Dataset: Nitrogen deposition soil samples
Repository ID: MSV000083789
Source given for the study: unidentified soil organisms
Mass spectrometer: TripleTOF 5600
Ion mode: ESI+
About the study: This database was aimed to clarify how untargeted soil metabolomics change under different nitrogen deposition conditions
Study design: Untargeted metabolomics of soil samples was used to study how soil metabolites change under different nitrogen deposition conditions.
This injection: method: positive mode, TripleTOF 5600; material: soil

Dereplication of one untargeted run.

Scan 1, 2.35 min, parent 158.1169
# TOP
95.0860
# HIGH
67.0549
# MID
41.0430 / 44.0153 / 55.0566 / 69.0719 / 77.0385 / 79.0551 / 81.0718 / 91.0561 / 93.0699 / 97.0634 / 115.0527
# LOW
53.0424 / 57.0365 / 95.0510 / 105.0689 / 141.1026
Ion formula C8H16NO2+; adduct and structure open. Class: Oxanes.
Peak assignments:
m/z 67.0549 C5H7+ (C3H9NO2 lost)
m/z 77.0385 C6H5+ (C2H11NO2 lost)
m/z 79.0551 C6H7+ (C2H9NO2 lost)
m/z 93.0699 C7H9+ (CH7NO2 lost)
m/z 95.0860 C7H11+ (CH5NO2 lost)
m/z 97.0634 C6H9O+ (C2H7NO lost)

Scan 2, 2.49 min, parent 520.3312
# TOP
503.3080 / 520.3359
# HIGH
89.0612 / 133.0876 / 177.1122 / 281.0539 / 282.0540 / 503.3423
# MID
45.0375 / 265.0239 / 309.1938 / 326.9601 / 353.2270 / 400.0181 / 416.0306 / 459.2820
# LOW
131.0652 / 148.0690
Ion formula C22H50NO12+; adduct and structure open. Class: Organooxygen compounds.
Peak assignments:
m/z 89.0612 C4H9O2+
m/z 177.1122 C8H17O4+
m/z 459.2820 C20H43O11+ (C2H7NO lost)
m/z 503.3080 C22H47O12+ (NH3 lost)
m/z 520.3359 C22H50NO12+ (precursor)

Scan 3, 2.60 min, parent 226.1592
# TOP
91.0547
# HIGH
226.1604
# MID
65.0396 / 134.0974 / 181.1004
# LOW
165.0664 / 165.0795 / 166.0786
Ion formula C16H20N+; adduct and structure open. Class: Benzene and substituted derivatives.
Peak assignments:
m/z 65.0396 C5H5+ (C11H15N lost)
m/z 91.0547 C7H7+ (C9H13N lost)
m/z 134.0974 C9H12N+ (C7H8 lost)
m/z 181.1004 C14H13+ (C2H7N lost)
m/z 226.1604 C16H20N+ (precursor)

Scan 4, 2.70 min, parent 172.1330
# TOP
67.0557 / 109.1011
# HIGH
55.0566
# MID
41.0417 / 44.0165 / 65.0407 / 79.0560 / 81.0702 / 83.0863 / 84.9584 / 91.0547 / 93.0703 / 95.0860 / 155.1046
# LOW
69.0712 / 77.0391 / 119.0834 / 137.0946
Ion formula C9H18NO2+; adduct and structure open.
Peak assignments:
m/z 67.0557 C5H7+ (C4H11NO2 lost)
m/z 69.0712 C5H9+ (C4H9NO2 lost)
m/z 81.0702 C6H9+ (C3H9NO2 lost)
m/z 83.0863 C6H11+ (C3H7NO2 lost)
m/z 91.0547 C7H7+ (C2H11NO2 lost)
m/z 93.0703 C7H9+ (C2H9NO2 lost)
m/z 95.0860 C7H11+ (C2H7NO2 lost)
m/z 109.1011 C8H13+ (CH5NO2 lost)
m/z 137.0946 C9H13O+ (H2O + NH3 lost)

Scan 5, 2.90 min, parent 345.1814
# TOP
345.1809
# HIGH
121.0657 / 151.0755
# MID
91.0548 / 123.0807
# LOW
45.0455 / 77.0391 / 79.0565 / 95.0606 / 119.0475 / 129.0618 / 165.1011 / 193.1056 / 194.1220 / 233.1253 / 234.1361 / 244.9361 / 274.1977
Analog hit: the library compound | COc1ccc(CNC(=O)c2cccc(N)c2)c(OC)c1 | [M+H]+ | delta +58.0419 | +C3H6O. 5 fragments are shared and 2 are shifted. Ion C19H25N2O4+, neutral C19H24N2O4. The scaffold is a hypothesis.
Peak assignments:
m/z 77.0391 C6H5+
m/z 91.0548 C7H7+
m/z 121.0657 C8H9O+
m/z 123.0807 C8H11O+
m/z 151.0755 C9H11O2+ (C10H14N2O2 lost)
m/z 345.1809 C19H25N2O4+ (precursor)

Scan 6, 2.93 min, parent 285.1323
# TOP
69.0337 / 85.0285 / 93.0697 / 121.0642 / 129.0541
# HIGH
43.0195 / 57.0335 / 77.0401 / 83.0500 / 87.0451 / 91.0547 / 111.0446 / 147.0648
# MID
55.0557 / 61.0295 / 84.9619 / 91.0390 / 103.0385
C14H21O6+; most likely C14H20O6 as [M+H]+. No structure assigned.
Candidates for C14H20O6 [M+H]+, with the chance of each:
Cc1ccc(C2OCC(O)C(C(O)C(O)CO)O2)cc1 (11%)
Cc1ccc(C2OC(CO)C(O)C(C(O)CO)O2)cc1 (9%)
OCC(O)C1OCc2ccccc2COC1C(O)CO (6%)
something else (74%)
Peak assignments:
m/z 55.0557 C4H7+
m/z 57.0335 C3H5O+
m/z 61.0295 C2H5O2+
m/z 69.0337 C4H5O+
m/z 77.0401 C6H5+
m/z 83.0500 C5H7O+
m/z 85.0285 C4H5O2+
m/z 87.0451 C4H7O2+ (C10H14O4 lost)
m/z 91.0390 C3H7O3+ (C11H14O3 lost)
m/z 91.0547 C7H7+ (C7H14O6 lost)
m/z 93.0697 C7H9+ (C7H12O6 lost)
m/z 103.0385 C4H7O3+ (C10H14O3 lost)
m/z 111.0446 C6H7O2+ (C8H14O4 lost)
m/z 121.0642 C8H9O+ (C6H12O5 lost)
m/z 129.0541 C6H9O3+ (C8H12O3 lost)
m/z 147.0648 C6H11O4+ (C8H10O2 lost)

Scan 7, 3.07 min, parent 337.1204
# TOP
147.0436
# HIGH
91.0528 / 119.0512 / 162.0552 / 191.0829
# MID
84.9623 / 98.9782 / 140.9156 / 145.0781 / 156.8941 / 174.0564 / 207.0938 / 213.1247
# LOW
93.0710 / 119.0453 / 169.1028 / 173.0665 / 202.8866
Ion formula C19H17N2O4+; adduct and structure open.
Peak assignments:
m/z 91.0528 C7H7+
m/z 119.0453 C3H7N2O3+
m/z 147.0436 C9H7O2+ (C10H10N2O2 lost)
m/z 162.0552 C9H8NO2+ (C10H9NO2 lost)
m/z 169.1028 C13H13+ (C6H4N2O4 lost)
m/z 174.0564 C10H8NO2+ (C9H9NO2 lost)
m/z 191.0829 C10H11N2O2+ (C9H6O2 lost)

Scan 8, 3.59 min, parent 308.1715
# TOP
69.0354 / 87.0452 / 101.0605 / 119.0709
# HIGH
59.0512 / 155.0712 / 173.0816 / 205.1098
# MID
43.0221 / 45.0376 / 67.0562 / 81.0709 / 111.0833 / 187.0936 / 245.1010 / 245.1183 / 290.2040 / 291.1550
Ion formula C13H26NO7+; adduct and structure open. Class: Carboxylic acids and derivatives.
Peak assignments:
m/z 81.0709 C6H9+
m/z 87.0452 C4H7O2+
m/z 101.0605 C5H9O2+
m/z 119.0709 C5H11O3+ (C8H15NO4 lost)
m/z 155.0712 C8H11O3+ (C5H15NO4 lost)
m/z 173.0816 C8H13O4+ (C5H13NO3 lost)
m/z 245.1010 C11H17O6+ (C2H9NO lost)

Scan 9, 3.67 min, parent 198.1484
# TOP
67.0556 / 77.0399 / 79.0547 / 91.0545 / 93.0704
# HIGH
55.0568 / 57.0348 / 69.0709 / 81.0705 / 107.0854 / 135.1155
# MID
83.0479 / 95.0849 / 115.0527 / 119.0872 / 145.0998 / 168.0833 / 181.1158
Ion formula C11H20NO2+; adduct and structure open.
Peak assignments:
m/z 57.0348 C3H5O+ (C8H15NO lost)
m/z 67.0556 C5H7+ (C6H13NO2 lost)
m/z 69.0709 C5H9+ (C6H11NO2 lost)
m/z 77.0399 C6H5+ (C5H15NO2 lost)
m/z 79.0547 C6H7+ (C5H13NO2 lost)
m/z 81.0705 C6H9+ (C5H11NO2 lost)
m/z 83.0479 C5H7O+ (C6H13NO lost)
m/z 91.0545 C7H7+ (C4H13NO2 lost)
m/z 93.0704 C7H9+ (C4H11NO2 lost)
m/z 95.0849 C7H11+ (C4H9NO2 lost)
m/z 107.0854 C8H11+ (C3H9NO2 lost)
m/z 135.1155 C10H15+ (CH5NO2 lost)
m/z 145.0998 C11H13+ (2 H2O + NH3 lost)

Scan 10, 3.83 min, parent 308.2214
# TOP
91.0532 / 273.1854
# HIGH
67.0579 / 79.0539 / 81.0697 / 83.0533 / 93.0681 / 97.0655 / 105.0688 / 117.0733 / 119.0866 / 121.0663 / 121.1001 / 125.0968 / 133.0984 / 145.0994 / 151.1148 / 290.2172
Ion formula C18H30NO3+; adduct and structure open.
Peak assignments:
m/z 79.0539 C6H7+
m/z 81.0697 C6H9+
m/z 91.0532 C7H7+
m/z 97.0655 C6H9O+
m/z 105.0688 C8H9+
m/z 119.0866 C9H11+ (C9H19NO3 lost)
m/z 121.0663 C8H9O+ (C10H21NO2 lost)
m/z 121.1001 C9H13+ (C9H17NO3 lost)
m/z 125.0968 C8H13O+ (C10H17NO2 lost)
m/z 273.1854 C18H25O2+ (H2O + NH3 lost)

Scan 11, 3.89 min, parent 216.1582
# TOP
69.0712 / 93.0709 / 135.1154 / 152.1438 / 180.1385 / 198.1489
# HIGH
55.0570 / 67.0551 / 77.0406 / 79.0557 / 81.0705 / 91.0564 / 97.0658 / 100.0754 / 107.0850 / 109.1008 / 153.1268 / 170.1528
C11H22NO3+; most likely C11H21NO3 as [M+H]+. No structure assigned. Class: Fatty Acyls.
Candidates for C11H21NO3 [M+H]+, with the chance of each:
11-amino-11-oxoundecanoic acid, NC(=O)CCCCCCCCCC(=O)O (in silico) (18%)
something else (82%)
Peak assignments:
m/z 67.0551 C5H7+ (C6H15NO3 lost)
m/z 69.0712 C5H9+ (C6H13NO3 lost)
m/z 79.0557 C6H7+ (C5H15NO3 lost)
m/z 81.0705 C6H9+ (C5H13NO3 lost)
m/z 93.0709 C7H9+ (C4H13NO3 lost)
m/z 97.0658 C6H9O+ (C5H13NO2 lost)
m/z 100.0754 C5H10NO+ (C6H12O2 lost)
m/z 107.0850 C8H11+ (C3H11NO3 lost)
m/z 109.1008 C8H13+ (C3H9NO3 lost)
m/z 135.1154 C10H15+ (CH7NO3 lost)
m/z 152.1438 C10H18N+ (CH2O2 + H2O lost)
m/z 153.1268 C10H17O+ (CH5NO2 lost)
m/z 170.1528 C10H20NO+ (CH2O2 lost)
m/z 180.1385 C11H18NO+ (2 H2O lost)
m/z 198.1489 C11H20NO2+ (H2O lost)

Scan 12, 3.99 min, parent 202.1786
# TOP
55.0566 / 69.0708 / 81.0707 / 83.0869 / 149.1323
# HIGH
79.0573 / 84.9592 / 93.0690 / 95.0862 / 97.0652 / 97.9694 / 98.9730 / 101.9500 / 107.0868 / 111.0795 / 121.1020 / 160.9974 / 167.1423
C11H24NO2+; most likely C11H23NO2 as [M+H]+. No structure assigned.
Candidates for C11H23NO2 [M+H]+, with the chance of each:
11-hydroxyundecanamide, NC(=O)CCCCCCCCCCO (37%)
3-hydroxyundecanamide, CCCCCCCCC(O)CC(N)=O (6%)
something else (57%)
Peak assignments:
m/z 69.0708 C5H9+ (C6H15NO2 lost)
m/z 81.0707 C6H9+ (C5H15NO2 lost)
m/z 83.0869 C6H11+ (C5H13NO2 lost)
m/z 93.0690 C7H9+ (C4H15NO2 lost)
m/z 95.0862 C7H11+ (C4H13NO2 lost)
m/z 97.0652 C6H9O+ (C5H15NO lost)
m/z 107.0868 C8H11+ (C3H13NO2 lost)
m/z 111.0795 C7H11O+ (C4H13NO lost)
m/z 121.1020 C9H13+ (C2H11NO2 lost)
m/z 149.1323 C11H17+ (2 H2O + NH3 lost)
m/z 167.1423 C11H19O+ (H2O + NH3 lost)

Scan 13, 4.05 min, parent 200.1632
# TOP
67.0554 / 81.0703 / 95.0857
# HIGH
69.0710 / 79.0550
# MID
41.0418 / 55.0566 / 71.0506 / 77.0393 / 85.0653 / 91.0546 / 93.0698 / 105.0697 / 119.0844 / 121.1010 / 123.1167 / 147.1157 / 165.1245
Ion formula C11H22NO2+; adduct and structure open.
Peak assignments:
m/z 67.0554 C5H7+ (C6H15NO2 lost)
m/z 69.0710 C5H9+ (C6H13NO2 lost)
m/z 71.0506 C4H7O+ (C7H15NO lost)
m/z 77.0393 C6H5+ (C5H17NO2 lost)
m/z 79.0550 C6H7+ (C5H15NO2 lost)
m/z 81.0703 C6H9+ (C5H13NO2 lost)
m/z 85.0653 C5H9O+ (C6H13NO lost)
m/z 91.0546 C7H7+ (C4H15NO2 lost)
m/z 93.0698 C7H9+ (C4H13NO2 lost)
m/z 95.0857 C7H11+ (C4H11NO2 lost)
m/z 105.0697 C8H9+ (C3H13NO2 lost)
m/z 119.0844 C9H11+ (C2H11NO2 lost)
m/z 121.1010 C9H13+ (C2H9NO2 lost)
m/z 123.1167 C9H15+ (C2H7NO2 lost)
m/z 147.1157 C11H15+ (2 H2O + NH3 lost)

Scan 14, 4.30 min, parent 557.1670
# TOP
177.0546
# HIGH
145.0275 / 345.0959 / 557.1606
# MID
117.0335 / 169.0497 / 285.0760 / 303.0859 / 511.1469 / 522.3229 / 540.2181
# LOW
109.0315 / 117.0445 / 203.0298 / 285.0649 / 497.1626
Ion formula C28H29O12+; adduct and structure open. Class: Cinnamic acids and derivatives.
Peak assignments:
m/z 117.0335 C8H5O+
m/z 145.0275 C9H5O2+
m/z 169.0497 C8H9O4+
m/z 177.0546 C10H9O3+
m/z 285.0760 C16H13O5+
m/z 303.0859 C16H15O6+
m/z 345.0959 C18H17O7+
m/z 557.1606 C28H29O12+ (precursor)

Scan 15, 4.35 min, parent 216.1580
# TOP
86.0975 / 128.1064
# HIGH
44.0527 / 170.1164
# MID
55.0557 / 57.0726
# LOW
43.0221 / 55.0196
Ethyl 3-(N-butylacetamido)propionate, CCCCN(CCC(=O)OCC)C(C)=O; C11H21NO3, [M+H]+. No standard was run. Class: Carboxylic acids and derivatives.
Candidates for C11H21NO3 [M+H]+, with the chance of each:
Ethyl 3-(N-butylacetamido)propionate, CCCCN(CCC(=O)OCC)C(C)=O (93%)
something else (7%)
Peak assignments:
m/z 55.0557 C4H7+ (C7H15NO3 lost)
m/z 86.0975 C5H12N+ (C6H10O3 lost)
m/z 128.1064 C7H14NO+ (*CN(CCCC)C(C)=O)
m/z 170.1164 C9H16NO2+ (C2H6O lost)

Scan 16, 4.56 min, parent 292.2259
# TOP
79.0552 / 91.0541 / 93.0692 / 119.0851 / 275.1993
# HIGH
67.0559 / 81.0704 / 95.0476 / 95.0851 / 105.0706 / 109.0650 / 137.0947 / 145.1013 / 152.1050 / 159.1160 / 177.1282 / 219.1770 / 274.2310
Ion formula C18H30NO2+; adduct and structure open.
Candidates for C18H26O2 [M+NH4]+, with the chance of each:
Nandrolone, CC12CCC3C4CCC(=O)C=C4CCC3C1CCC2O (12%)
something else (88%)
Peak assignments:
m/z 79.0552 C6H7+
m/z 81.0704 C6H9+
m/z 91.0541 C7H7+
m/z 93.0692 C7H9+ (C11H21NO2 lost)
m/z 95.0851 C7H11+ (C11H19NO2 lost)
m/z 105.0706 C8H9+ (C10H21NO2 lost)
m/z 109.0650 C7H9O+ (C11H21NO lost)
m/z 119.0851 C9H11+ (C9H19NO2 lost)
m/z 137.0947 C9H13O+ (C9H17NO lost)
m/z 145.1013 C11H13+ (C7H17NO2 lost)
m/z 159.1160 C12H15+ (C6H15NO2 lost)
m/z 177.1282 C12H17O+ (C6H13NO lost)
m/z 275.1993 C18H27O2+ (NH3 lost)

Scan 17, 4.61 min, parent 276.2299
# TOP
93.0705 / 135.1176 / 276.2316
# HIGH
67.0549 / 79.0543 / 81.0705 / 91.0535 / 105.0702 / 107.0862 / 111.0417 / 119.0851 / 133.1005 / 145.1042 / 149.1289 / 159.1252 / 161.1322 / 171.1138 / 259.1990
Ion formula C18H30NO+; adduct and structure open.
Peak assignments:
m/z 67.0549 C5H7+
m/z 79.0543 C6H7+ (C12H23NO lost)
m/z 81.0705 C6H9+ (C12H21NO lost)
m/z 91.0535 C7H7+ (C11H23NO lost)
m/z 93.0705 C7H9+ (C11H21NO lost)
m/z 105.0702 C8H9+ (C10H21NO lost)
m/z 107.0862 C8H11+ (C10H19NO lost)
m/z 119.0851 C9H11+ (C9H19NO lost)
m/z 133.1005 C10H13+ (C8H17NO lost)
m/z 135.1176 C10H15+ (C8H15NO lost)
m/z 161.1322 C12H17+ (C6H13NO lost)
m/z 276.2316 C18H30NO+ (precursor)

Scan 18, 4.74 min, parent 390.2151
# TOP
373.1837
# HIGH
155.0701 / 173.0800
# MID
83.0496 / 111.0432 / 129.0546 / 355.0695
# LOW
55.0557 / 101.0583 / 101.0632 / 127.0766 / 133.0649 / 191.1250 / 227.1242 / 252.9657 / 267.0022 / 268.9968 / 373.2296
C18H32NO8+; most likely C18H28O8 as [M+NH4]+. No structure assigned. Class: Carboxylic acids and derivatives.
Candidates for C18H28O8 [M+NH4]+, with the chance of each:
O=C1CCCCC(=O)OCCOC(=O)CCCCC(=O)OCCCCO1 (in silico) (11%)
something else (89%)
Peak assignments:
m/z 83.0496 C5H7O+
m/z 111.0432 C6H7O2+
m/z 129.0546 C6H9O3+
m/z 155.0701 C8H11O3+
m/z 173.0800 C8H13O4+
m/z 373.1837 C18H29O8+ (NH3 lost)

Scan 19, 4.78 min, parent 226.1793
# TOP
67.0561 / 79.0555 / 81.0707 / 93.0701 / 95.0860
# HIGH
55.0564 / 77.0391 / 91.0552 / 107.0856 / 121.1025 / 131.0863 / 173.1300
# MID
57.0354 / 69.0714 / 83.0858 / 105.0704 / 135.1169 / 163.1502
Ion formula C13H24NO2+; adduct and structure open.
Peak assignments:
m/z 69.0714 C5H9+ (C8H15NO2 lost)
m/z 77.0391 C6H5+ (C7H19NO2 lost)
m/z 79.0555 C6H7+ (C7H17NO2 lost)
m/z 81.0707 C6H9+ (C7H15NO2 lost)
m/z 83.0858 C6H11+ (C7H13NO2 lost)
m/z 91.0552 C7H7+ (C6H17NO2 lost)
m/z 93.0701 C7H9+ (C6H15NO2 lost)
m/z 95.0860 C7H11+ (C6H13NO2 lost)
m/z 105.0704 C8H9+ (C5H15NO2 lost)
m/z 107.0856 C8H11+ (C5H13NO2 lost)
m/z 121.1025 C9H13+ (C4H11NO2 lost)
m/z 131.0863 C10H11+ (C3H13NO2 lost)
m/z 135.1169 C10H15+ (C3H9NO2 lost)

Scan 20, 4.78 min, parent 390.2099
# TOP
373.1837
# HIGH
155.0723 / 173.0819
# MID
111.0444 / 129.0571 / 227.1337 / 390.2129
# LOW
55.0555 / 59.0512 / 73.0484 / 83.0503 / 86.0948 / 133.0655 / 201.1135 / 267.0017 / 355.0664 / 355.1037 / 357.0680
Ion formula C18H32NO8+; adduct and structure open. Class: Carboxylic acids and derivatives.
Peak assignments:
m/z 83.0503 C5H7O+
m/z 111.0444 C6H7O2+
m/z 173.0819 C8H13O4+
m/z 201.1135 C10H17O4+ (C8H15NO4 lost)
m/z 373.1837 C18H29O8+ (NH3 lost)
m/z 390.2129 C18H32NO8+ (precursor)

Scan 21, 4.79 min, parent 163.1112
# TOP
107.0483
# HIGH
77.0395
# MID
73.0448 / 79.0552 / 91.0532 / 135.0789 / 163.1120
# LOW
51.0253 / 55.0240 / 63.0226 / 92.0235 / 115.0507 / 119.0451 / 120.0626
Ion formula C11H15O+; adduct and structure open.
Peak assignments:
m/z 77.0395 C6H5+ (C5H10O lost)
m/z 79.0552 C6H7+ (C5H8O lost)
m/z 91.0532 C7H7+ (C4H8O lost)
m/z 107.0483 C7H7O+ (C4H8 lost)
m/z 163.1120 C11H15O+ (precursor)

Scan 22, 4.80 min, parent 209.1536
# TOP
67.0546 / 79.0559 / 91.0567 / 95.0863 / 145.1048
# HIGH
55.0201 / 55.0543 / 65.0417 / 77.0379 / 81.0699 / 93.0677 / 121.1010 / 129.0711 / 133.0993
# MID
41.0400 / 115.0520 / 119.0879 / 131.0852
Ion formula C13H21O2+; adduct and structure open. This ion alone may not settle the call.
Peak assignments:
m/z 41.0400 C3H5+ (C10H16O2 lost)
m/z 55.0543 C4H7+ (C9H14O2 lost)
m/z 67.0546 C5H7+ (C8H14O2 lost)
m/z 77.0379 C6H5+ (C7H16O2 lost)
m/z 81.0699 C6H9+ (C7H12O2 lost)
m/z 95.0863 C7H11+ (C6H10O2 lost)
m/z 121.1010 C9H13+ (C4H8O2 lost)
m/z 129.0711 C10H9+ (C3H12O2 lost)
m/z 131.0852 C10H11+ (C3H10O2 lost)

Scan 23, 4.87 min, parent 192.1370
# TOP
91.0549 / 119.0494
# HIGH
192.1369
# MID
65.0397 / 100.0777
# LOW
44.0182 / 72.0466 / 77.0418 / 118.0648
Ion formula C12H18NO+; adduct and structure open. Class: Benzene and substituted derivatives.
Peak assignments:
m/z 65.0397 C5H5+ (C7H13NO lost)
m/z 91.0549 C7H7+ (C5H11NO lost)
m/z 119.0494 C8H7O+ (C4H11N lost)
m/z 192.1369 C12H18NO+ (precursor)

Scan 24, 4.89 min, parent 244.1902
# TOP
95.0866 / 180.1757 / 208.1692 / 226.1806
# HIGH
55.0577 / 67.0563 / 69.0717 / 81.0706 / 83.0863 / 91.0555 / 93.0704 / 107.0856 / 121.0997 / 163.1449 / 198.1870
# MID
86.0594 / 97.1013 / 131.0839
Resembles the [M+H]+ spectrum of Brassylic acid (O=C(O)CCCCCCCCCCCC(=O)O, m/z 245.1747); the precursor differs by +HN -O. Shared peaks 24, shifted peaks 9. Likely C13H25NO3, observed as [M+H]+. Reads as O replaced by NH (such as acid to amide). The scaffold is a hypothesis.
Peak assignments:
m/z 81.0706 C6H9+ (C7H17NO3 lost)
m/z 83.0863 C6H11+ (C7H15NO3 lost)
m/z 91.0555 C7H7+ (C6H19NO3 lost)
m/z 93.0704 C7H9+ (C6H17NO3 lost)
m/z 95.0866 C7H11+ (C6H15NO3 lost)
m/z 97.1013 C7H13+ (C6H13NO3 lost)
m/z 107.0856 C8H11+ (C5H15NO3 lost)
m/z 121.0997 C9H13+ (C4H13NO3 lost)
m/z 180.1757 C12H22N+ (CH2O2 + H2O lost)
m/z 198.1870 C12H24NO+ (CH2O2 lost)
m/z 208.1692 C13H22NO+ (2 H2O lost)
m/z 226.1806 C13H24NO2+ (H2O lost)

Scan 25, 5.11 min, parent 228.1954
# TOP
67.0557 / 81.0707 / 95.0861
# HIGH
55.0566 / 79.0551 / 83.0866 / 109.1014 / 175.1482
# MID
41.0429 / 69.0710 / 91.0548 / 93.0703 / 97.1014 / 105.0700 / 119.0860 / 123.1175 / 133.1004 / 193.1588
Ion formula C13H26NO2+; adduct and structure open.
Peak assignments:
m/z 67.0557 C5H7+ (C8H19NO2 lost)
m/z 69.0710 C5H9+ (C8H17NO2 lost)
m/z 79.0551 C6H7+ (C7H19NO2 lost)
m/z 81.0707 C6H9+ (C7H17NO2 lost)
m/z 83.0866 C6H11+ (C7H15NO2 lost)
m/z 91.0548 C7H7+ (C6H19NO2 lost)
m/z 93.0703 C7H9+ (C6H17NO2 lost)
m/z 95.0861 C7H11+ (C6H15NO2 lost)
m/z 97.1014 C7H13+ (C6H13NO2 lost)
m/z 105.0700 C8H9+ (C5H17NO2 lost)
m/z 109.1014 C8H13+ (C5H13NO2 lost)
m/z 119.0860 C9H11+ (C4H15NO2 lost)
m/z 123.1175 C9H15+ (C4H11NO2 lost)
m/z 133.1004 C10H13+ (C3H13NO2 lost)
m/z 175.1482 C13H19+ (2 H2O + NH3 lost)
m/z 193.1588 C13H21O+ (H2O + NH3 lost)

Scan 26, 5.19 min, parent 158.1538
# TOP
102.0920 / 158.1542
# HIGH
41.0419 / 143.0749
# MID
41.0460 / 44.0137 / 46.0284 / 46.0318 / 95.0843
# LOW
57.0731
C9H20NO+; most likely C9H19NO as [M+H]+. No structure assigned.
Candidates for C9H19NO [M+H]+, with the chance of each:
N-tert-butyl-2,2-dimethylpropanamide, CC(C)(C)NC(=O)C(C)(C)C (20%)
3-(tert-butylamino)pentan-2-one, CCC(NC(C)(C)C)C(C)=O (5%)
N-butan-2-yl-2-methylbutanamide, CCC(C)NC(=O)C(C)CC (4%)
something else (71%)
Peak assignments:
m/z 44.0137 CH2NO+ (C8H18 lost)
m/z 46.0284 CH4NO+ (C8H16 lost)
m/z 95.0843 C7H11+ (C2H9NO lost)
m/z 102.0920 C5H12NO+ (C4H8 lost)
m/z 158.1542 C9H20NO+ (precursor)

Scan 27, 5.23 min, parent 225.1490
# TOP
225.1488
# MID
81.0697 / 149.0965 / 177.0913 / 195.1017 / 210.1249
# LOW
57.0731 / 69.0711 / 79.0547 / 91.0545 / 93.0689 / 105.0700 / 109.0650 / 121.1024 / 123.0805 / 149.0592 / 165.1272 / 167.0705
C13H21O3+; most likely C13H20O3 as [M+H]+. No structure assigned.
Peak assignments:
m/z 69.0711 C5H9+ (C8H12O3 lost)
m/z 79.0547 C6H7+ (C7H14O3 lost)
m/z 81.0697 C6H9+ (C7H12O3 lost)
m/z 91.0545 C7H7+ (C6H14O3 lost)
m/z 93.0689 C7H9+ (C6H12O3 lost)
m/z 105.0700 C8H9+ (C5H12O3 lost)
m/z 109.0650 C7H9O+ (C6H12O2 lost)
m/z 121.1024 C9H13+ (C4H8O3 lost)
m/z 123.0805 C8H11O+ (C5H10O2 lost)
m/z 149.0965 C10H13O+ (C3H8O2 lost)
m/z 165.1272 C11H17O+ (C2H4O2 lost)
m/z 167.0705 C9H11O3+ (C4H10 lost)
m/z 177.0913 C11H13O2+ (C2H8O lost)
m/z 195.1017 C11H15O3+ (C2H6 lost)
m/z 225.1488 C13H21O3+ (precursor)

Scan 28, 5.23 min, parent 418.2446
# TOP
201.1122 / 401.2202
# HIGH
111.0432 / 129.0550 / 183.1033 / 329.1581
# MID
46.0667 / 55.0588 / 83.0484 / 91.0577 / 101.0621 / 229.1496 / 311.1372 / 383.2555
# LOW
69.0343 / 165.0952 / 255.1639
Ion formula C20H36NO8+; adduct and structure open.
Peak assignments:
m/z 83.0484 C5H7O+
m/z 111.0432 C6H7O2+
m/z 129.0550 C6H9O3+
m/z 183.1033 C10H15O3+
m/z 201.1122 C10H17O4+
m/z 329.1581 C16H25O7+ (C4H11NO lost)
m/z 401.2202 C20H33O8+ (NH3 lost)

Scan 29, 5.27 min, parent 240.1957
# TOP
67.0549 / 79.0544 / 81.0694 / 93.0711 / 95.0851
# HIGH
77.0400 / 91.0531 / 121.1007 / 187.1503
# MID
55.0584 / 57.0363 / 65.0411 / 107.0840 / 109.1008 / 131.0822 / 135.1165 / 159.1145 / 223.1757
Ion formula C14H26NO2+; adduct and structure open.
Peak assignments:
m/z 67.0549 C5H7+ (C9H19NO2 lost)
m/z 77.0400 C6H5+ (C8H21NO2 lost)
m/z 79.0544 C6H7+ (C8H19NO2 lost)
m/z 81.0694 C6H9+ (C8H17NO2 lost)
m/z 91.0531 C7H7+ (C7H19NO2 lost)
m/z 93.0711 C7H9+ (C7H17NO2 lost)
m/z 95.0851 C7H11+ (C7H15NO2 lost)
m/z 109.1008 C8H13+ (C6H13NO2 lost)
m/z 121.1007 C9H13+ (C5H13NO2 lost)
m/z 135.1165 C10H15+ (C4H11NO2 lost)
